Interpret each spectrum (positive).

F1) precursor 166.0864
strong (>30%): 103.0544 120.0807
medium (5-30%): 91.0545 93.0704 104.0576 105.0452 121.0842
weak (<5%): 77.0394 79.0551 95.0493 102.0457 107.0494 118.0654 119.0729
[M+H]+ of Phenylalanine (C9H11NO2); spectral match. NC(Cc1ccccc1)C(=O)O. Elutes at 0.5 min.
Peaks:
120.0807 C8H10N+ phenylalanine immonium
118.0654 C8H8N+ (loss of CH4O2)
103.0544 C8H7+ (loss of CH5NO2)
95.0493 C6H7O+ (loss of C3H5NO)
93.0704 C7H9+ (loss of C2H3NO2)
91.0545 C7H7+ benzyl/tropylium
79.0551 C6H7+ (loss of C3H5NO2)

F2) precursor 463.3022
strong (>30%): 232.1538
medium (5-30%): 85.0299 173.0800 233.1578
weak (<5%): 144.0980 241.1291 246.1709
The ion is C22H43N2O8+. Elutes at 0.6 min.
Peaks:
232.1538 C11H22NO4+

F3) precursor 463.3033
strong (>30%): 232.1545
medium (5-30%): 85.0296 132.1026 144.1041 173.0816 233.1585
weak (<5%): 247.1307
The ion is C22H43N2O8+. Elutes at 0.6 min.
Peaks:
232.1545 C11H22NO4+
173.0816 C8H13O4+
132.1026 C6H14NO2+

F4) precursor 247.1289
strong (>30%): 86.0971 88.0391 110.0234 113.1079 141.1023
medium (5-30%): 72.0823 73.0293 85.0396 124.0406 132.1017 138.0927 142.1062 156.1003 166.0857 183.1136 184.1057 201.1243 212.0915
C10H18N2O5, [M+H]+: aspartylleucine or an isomer (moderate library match). CC(C)CC(NC(=O)C(N)CC(=O)O)C(=O)O. Elutes at 0.7 min.
Peaks:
212.0915 C10H14NO4+ (loss of H2O + NH3)
201.1243 C9H17N2O3+ (loss of CH2O2)
183.1136 C9H15N2O2+ (loss of CH2O2 + H2O)
166.0857 C9H12NO2+ (loss of CH7NO3)
141.1023 C7H13N2O+
132.1017 C6H14NO2+
113.1079 C6H13N2+
110.0234 C5H4NO2+
88.0391 C3H6NO2+
86.0971 C5H12N+
85.0396 C3H5N2O+

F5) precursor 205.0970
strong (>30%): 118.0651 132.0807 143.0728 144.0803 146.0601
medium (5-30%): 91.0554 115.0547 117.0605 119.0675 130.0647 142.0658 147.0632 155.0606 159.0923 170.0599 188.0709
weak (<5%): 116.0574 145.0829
Neutral formula C11H12N2O2 ([M+H]+); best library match Tryptophan, SMILES NC(Cc1c[nH]c2ccccc12)C(=O)O. Elutes at 0.8 min.
Peaks:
188.0709 C11H10NO2+ (loss of NH3)
170.0599 C11H8NO+ (loss of H2O + NH3)
159.0923 C10H11N2+ tryptophan immonium
146.0601 C9H8NO+ (loss of C2H5NO)
144.0803 C10H10N+ (loss of CH3NO2)
143.0728 C10H9N+•
142.0658 C10H8N+ (loss of CH5NO2)
132.0807 C9H10N+ (loss of C2H3NO2)
130.0647 C9H8N+ indolylmethyl (quinolinium)
118.0651 C8H8N+ (loss of C3H5NO2)
115.0547 C9H7+ (loss of C2H6N2O2)

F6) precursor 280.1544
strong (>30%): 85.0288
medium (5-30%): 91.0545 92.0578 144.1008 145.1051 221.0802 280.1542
The ion is C15H22NO4+. Elutes at 2.8 min.
Peaks:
280.1542 precursor
221.0802 C12H13O4+ (loss of C3H9N)
91.0545 C7H7+
85.0288 C4H5O2+

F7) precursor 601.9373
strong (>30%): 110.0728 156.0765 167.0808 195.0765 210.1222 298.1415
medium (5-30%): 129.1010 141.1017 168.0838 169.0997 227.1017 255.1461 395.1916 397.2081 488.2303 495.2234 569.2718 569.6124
Unassigned. Elutes at 3.5 min.

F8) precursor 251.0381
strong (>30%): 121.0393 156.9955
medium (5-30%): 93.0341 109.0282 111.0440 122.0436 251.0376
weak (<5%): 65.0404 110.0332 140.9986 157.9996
[M+H]+, C12H10O4S, O=S(=O)(c1ccc(O)cc1)c1ccc(O)cc1, Bisphenol S [level 2]. Elutes at 4.0 min.
Peaks:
251.0376 precursor
156.9955 C6H5O3S+ (loss of C6H6O)
111.0440 C6H7O2+
109.0282 C6H5O2+
93.0341 C6H5O+

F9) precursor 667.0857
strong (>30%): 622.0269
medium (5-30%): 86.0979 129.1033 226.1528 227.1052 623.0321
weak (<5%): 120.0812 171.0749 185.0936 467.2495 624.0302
Unknown. Elutes at 4.3 min.

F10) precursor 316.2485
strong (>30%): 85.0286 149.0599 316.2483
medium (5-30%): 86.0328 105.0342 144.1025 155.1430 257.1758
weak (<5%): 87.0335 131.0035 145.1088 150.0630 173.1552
acylcarnitine; CAR 10:0; C17H33NO4; [M+H]+. Elutes at 5.5 min.
Peaks:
316.2483 precursor
257.1758 C14H25O4+ (loss of C3H9N)
155.1430 C10H19O+
149.0599 C9H9O2+
144.1025 C7H14NO2+
105.0342 C7H5O+
85.0286 C4H5O2+

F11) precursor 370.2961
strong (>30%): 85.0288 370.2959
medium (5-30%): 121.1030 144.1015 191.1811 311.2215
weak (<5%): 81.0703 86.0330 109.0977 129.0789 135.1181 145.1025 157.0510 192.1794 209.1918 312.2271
Level 3: CAR 14:1 | C21H39NO4 | [M+H]+. Double-bond position and branching are not determined. Elutes at 6.4 min.
Peaks:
370.2959 precursor
311.2215 C18H31O4+ (loss of C3H9N)
144.1015 C7H14NO2+
85.0288 C4H5O2+

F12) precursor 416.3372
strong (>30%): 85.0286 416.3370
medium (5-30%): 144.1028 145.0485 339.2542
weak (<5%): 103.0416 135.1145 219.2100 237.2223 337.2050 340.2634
[M+H]+ of CAR 16:0;O, C23H45NO5 (rule-based lipid annotation). Only the carbons, unsaturation and extra oxygens of the chain are known. Elutes at 6.7 min.
Peaks:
416.3370 precursor
339.2542 C20H35O4+ (loss of C3H11NO)
237.2223 C16H29O+
219.2100 C16H27+
144.1028 C7H14NO2+
85.0286 C4H5O2+

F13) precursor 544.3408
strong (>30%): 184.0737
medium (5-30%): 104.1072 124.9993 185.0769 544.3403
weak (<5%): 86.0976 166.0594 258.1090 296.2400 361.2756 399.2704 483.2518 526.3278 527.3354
Lipid: LPC 20:4 (C28H50NO7P, [M+H]+). Elutes at 6.9 min.
Peaks:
544.3403 precursor
184.0737 C5H15NO4P+
124.9993 C2H6O4P+
104.1072 C5H14NO+

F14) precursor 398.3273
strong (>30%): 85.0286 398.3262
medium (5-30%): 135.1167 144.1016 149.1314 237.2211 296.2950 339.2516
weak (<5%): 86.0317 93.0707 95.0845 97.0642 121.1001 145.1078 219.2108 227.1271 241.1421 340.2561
Level 3: CAR 16:1 | C23H43NO4 | [M+H]+. Elutes at 7.0 min.
Peaks:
398.3262 precursor
296.2950 C19H38NO+
237.2211 C16H29O+
219.2108 C16H27+
144.1016 C7H14NO2+
135.1167 C10H15+
85.0286 C4H5O2+

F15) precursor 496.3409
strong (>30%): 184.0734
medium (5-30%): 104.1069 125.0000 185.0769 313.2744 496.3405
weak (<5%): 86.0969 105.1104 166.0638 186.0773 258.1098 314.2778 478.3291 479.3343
LPC 16:0, C24H50NO7P, [M+H]+; lysophosphatidylcholine by its class-specific fragments. Elutes at 7.0 min.
Peaks:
496.3405 precursor
313.2744 C19H37O3+
184.0734 C5H15NO4P+
125.0000 C2H6O4P+
104.1069 C5H14NO+
86.0969 C5H12N+

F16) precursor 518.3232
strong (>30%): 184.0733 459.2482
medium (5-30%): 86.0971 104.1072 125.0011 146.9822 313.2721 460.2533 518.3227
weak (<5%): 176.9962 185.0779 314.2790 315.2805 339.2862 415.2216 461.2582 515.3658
The ion is C24H50NNaO7P+. Elutes at 7.1 min.
Peaks:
518.3227 precursor
459.2482 C21H41NaO7P+ (loss of C3H9N)
146.9822 C2H5NaO4P+
104.1072 C5H14NO+
86.0971 C5H12N+

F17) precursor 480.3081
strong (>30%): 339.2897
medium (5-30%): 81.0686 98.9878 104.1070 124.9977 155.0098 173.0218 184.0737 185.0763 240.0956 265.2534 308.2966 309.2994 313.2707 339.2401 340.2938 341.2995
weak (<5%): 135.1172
The ion is C23H47NO7P+. Class: Glycerophospholipids. Elutes at 7.1 min.
Peaks:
339.2897 C21H39O3+
265.2534 C18H33O+
184.0737 C5H15NO4P+
173.0218 C3H10O6P+
155.0098 C3H8O5P+
135.1172 C10H15+
104.1070 C5H14NO+

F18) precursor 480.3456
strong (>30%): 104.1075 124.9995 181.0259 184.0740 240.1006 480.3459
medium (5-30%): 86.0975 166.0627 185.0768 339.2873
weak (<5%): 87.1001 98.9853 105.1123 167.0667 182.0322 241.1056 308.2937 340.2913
Likely formula C24H50NO6P ([M+H]+, ion C24H51NO6P+). Elutes at 7.2 min.
Peaks:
480.3459 precursor
240.1006 C8H19NO5P+
184.0740 C5H15NO4P+
181.0259 C5H10O5P+
166.0627 C5H13NO3P+
124.9995 C2H6O4P+
104.1075 C5H14NO+
86.0975 C5H12N+

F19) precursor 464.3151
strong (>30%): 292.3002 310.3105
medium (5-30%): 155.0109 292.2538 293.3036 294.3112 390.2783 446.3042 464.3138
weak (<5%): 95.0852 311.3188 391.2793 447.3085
Likely formula C23H46NO6P ([M+H]+, ion C23H47NO6P+). Class: Glycerophospholipids. Elutes at 7.3 min.
Structure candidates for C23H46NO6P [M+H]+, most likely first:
14% CCCCCC=CCC=CCCCCCCCCNCCOP(=O)(O)OCC(O)CO (in silico)
86% none of these
Peaks:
464.3138 precursor
446.3042 C23H45NO5P+ (loss of H2O)
390.2783 C20H41NO4P+ (loss of C3H6O2)
310.3105 C20H40NO+
292.3002 C20H38N+
155.0109 C3H8O5P+
95.0852 C7H11+

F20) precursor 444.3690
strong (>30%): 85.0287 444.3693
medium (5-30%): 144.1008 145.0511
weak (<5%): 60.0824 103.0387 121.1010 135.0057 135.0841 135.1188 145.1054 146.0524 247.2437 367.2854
Lipid: CAR 18:0;O (C25H49NO5, [M+H]+). Elutes at 7.3 min.
Peaks:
444.3693 precursor
367.2854 C22H39O4+ (loss of C3H11NO)
121.1010 C9H13+
103.0387 C4H7O3+
85.0287 C4H5O2+

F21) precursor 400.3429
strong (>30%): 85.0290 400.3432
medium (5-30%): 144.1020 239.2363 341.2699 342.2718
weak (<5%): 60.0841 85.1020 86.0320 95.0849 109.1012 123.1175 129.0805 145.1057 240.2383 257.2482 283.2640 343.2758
The ion is C23H46NO4+. Class: Fatty Acyls. Elutes at 7.4 min.
Peaks:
400.3432 precursor
341.2699 C20H37O4+ (loss of C3H9N)
283.2640 C18H35O2+
239.2363 C16H31O+
144.1020 C7H14NO2+
85.0290 C4H5O2+

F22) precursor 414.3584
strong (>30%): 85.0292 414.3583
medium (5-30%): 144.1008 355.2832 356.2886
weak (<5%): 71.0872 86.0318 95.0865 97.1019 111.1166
CAR 17:0, C24H47NO4, [M+H]+; acylcarnitine by its class-specific fragments. Branching and the place of the chain on the backbone are not determined. Elutes at 7.6 min.
Peaks:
414.3583 precursor
355.2832 C21H39O4+ (loss of C3H9N)
85.0292 C4H5O2+

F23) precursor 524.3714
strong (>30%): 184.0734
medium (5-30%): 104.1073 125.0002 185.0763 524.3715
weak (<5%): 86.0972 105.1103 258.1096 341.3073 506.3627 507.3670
LPC 18:0, C26H54NO7P, [M+H]+; lysophosphatidylcholine by its class-specific fragments. The spectrum gives chain length, not branching or attachment site. Elutes at 7.7 min.
Peaks:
524.3715 precursor
506.3627 C26H53NO6P+ (loss of H2O)
184.0734 C5H15NO4P+
125.0002 C2H6O4P+
104.1073 C5H14NO+

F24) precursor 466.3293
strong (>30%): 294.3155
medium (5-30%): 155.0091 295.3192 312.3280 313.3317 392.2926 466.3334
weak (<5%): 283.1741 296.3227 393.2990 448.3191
[M+H]+ of LPE O-18:1, C23H48NO6P; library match, given at the level the spectrum supports. Elutes at 7.8 min.
Peaks:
466.3334 precursor
448.3191 C23H47NO5P+ (loss of H2O)
392.2926 C20H43NO4P+ (loss of C3H6O2)
294.3155 C20H40N+

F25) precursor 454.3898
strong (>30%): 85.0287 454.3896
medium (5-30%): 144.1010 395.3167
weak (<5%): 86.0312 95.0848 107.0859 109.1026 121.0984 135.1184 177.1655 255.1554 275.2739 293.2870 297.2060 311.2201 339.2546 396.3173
acylcarnitine; CAR 20:1; C27H51NO4; [M+H]+. The chain is known only by its carbons and double bonds. Elutes at 8.2 min.
Peaks:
454.3896 precursor
395.3167 C24H43O4+ (loss of C3H9N)
85.0287 C4H5O2+

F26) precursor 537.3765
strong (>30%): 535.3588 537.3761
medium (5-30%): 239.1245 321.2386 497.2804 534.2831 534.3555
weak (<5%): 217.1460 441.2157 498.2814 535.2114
Unassigned. Elutes at 8.3 min.

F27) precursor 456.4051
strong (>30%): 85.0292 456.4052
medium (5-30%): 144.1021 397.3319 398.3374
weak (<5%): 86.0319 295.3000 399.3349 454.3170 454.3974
Fragments are those of a acylcarnitine. Mass fits CAR 20:0, C27H53NO4, as [M+H]+. Elutes at 8.7 min.
Peaks:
456.4052 precursor
397.3319 C24H45O4+ (loss of C3H9N)
295.3000 C20H39O+
144.1021 C7H14NO2+
85.0292 C4H5O2+

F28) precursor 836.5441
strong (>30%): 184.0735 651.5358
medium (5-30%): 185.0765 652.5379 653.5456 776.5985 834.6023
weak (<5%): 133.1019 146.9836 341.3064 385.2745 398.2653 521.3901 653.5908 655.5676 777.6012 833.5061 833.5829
Likely formula C46H78NO10P ([M+H]+, ion C46H79NO10P+). Elutes at 9.3 min.
Peaks:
184.0735 C5H15NO4P+

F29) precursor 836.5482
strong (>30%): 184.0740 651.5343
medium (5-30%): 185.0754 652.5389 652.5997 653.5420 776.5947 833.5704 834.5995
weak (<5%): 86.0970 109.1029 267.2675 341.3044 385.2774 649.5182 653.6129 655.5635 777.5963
phosphatidylserine; PS 40:6; C46H78NO10P; [M+H]+. Elutes at 9.3 min.
Peaks:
341.3044 C21H41O3+

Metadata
Source given for the study: food metagenome
Acquired on: maXis
Study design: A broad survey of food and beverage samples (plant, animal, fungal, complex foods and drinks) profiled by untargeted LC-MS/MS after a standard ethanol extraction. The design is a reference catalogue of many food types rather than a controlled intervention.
Sample: material: Lamb_shoulder_chop_cooked_NS_as_to_fat_eaten; extract: ethanol-water (19:1); setting: solid material, frozen; method: C18 reverse phase UHPLC, ESI positive, Bruker maXis impact HD
Study: GFOP - Food - Beverage - Data set 1
